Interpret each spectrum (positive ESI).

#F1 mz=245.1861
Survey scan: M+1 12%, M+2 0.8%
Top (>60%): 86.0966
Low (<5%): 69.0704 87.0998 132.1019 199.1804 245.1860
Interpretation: Ion formula C12H25N2O3+; adduct and structure open. Likely class: Carboxylic acids and derivatives. (p = 1.00). RT 5.6 min. Energy setting: 30.

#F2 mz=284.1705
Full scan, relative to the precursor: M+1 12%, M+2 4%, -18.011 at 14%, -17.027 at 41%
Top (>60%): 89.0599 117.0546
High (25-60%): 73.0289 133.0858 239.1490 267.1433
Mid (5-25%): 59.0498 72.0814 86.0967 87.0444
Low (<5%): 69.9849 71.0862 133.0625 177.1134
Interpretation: Ion formula C11H26NO7+; adduct and structure open. (p = 1.00). RT 5.6 min. Energy setting: 30.

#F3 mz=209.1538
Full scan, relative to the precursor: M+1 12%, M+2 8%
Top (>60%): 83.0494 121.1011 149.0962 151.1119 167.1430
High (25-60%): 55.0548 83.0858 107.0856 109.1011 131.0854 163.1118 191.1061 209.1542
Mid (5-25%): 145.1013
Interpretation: Ion formula C13H21O2+; adduct and structure open. (p = 1.00). RT 5.7 min. Energy setting: 30.

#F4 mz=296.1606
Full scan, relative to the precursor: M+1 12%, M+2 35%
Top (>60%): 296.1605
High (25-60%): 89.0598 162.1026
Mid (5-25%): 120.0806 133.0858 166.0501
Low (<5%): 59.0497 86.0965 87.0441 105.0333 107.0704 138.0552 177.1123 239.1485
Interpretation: Ion formula probably C14H22N3O4+. (p = 0.74). RT 5.7 min. Energy setting: 30.

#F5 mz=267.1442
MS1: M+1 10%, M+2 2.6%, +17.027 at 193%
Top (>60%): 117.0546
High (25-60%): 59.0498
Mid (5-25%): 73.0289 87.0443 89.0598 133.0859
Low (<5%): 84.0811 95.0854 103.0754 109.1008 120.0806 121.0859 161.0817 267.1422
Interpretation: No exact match. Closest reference: 2,5,8,11,14-Pentaoxahexadecan-16-ol, COCCOCCOCCOCCOCCO ([M+H]+ 253.1646), shifted by +13.9793 (+O -H2). Likely C11H22O7, observed as [M+H]+. Probably CH2 oxidized to a carbonyl; the site is not known. Treat the relationship as a lead only. Possibly an in-source product of F2. RT 5.7 min. Energy setting: 30.

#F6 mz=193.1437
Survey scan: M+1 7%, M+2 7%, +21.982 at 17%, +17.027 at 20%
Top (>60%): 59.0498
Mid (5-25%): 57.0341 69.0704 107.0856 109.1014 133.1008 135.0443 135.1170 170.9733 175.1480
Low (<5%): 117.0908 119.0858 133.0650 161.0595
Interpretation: Ion C9H21O4+, likely [M+H]+ of C9H20O4; structure open. Likely class: Organooxygen compounds. (p = 0.93). RT 5.7 min. Energy setting: 30.
Ranked candidates for C9H20O4 [M+H]+: 2-[2-(2-hydroxypropoxy)propoxy]propan-1-ol, CC(O)COC(C)COC(C)CO, p=0.34; 3-[3-(3-hydroxypropoxy)propoxy]propan-1-ol, OCCCOCCCOCCCO, p=0.28; 1-[2-(2-hydroxypropoxy)propoxy]propan-2-ol, CC(O)COCC(C)OCC(C)O, p=0.05; not listed, p=0.33

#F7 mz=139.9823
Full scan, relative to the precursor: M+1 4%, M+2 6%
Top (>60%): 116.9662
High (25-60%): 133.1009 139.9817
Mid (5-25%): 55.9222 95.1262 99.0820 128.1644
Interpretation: Unknown. RT 5.7 min. Energy setting: 30.

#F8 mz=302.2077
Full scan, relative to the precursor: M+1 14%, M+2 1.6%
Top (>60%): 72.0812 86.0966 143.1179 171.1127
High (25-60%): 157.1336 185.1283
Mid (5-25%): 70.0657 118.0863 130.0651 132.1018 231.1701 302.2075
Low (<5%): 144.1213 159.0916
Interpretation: Ion C14H28N3O4+, likely [M+H]+ of C14H27N3O4; structure open. (p = 0.99). RT 5.7 min. Energy setting: 30.
Ranked candidates for C14H27N3O4 [M+H]+: Ala-Val-Ile, CCC(C)C(NC(=O)C(NC(=O)C(C)N)C(C)C)C(=O)O, p=0.18; Ala-Val-Leu, CC(C)CC(NC(=O)C(NC(=O)C(C)N)C(C)C)C(=O)O, p=0.12; not listed, p=0.70

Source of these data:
MS platform: Thermo Scientific Q Exactive Plus
Accession: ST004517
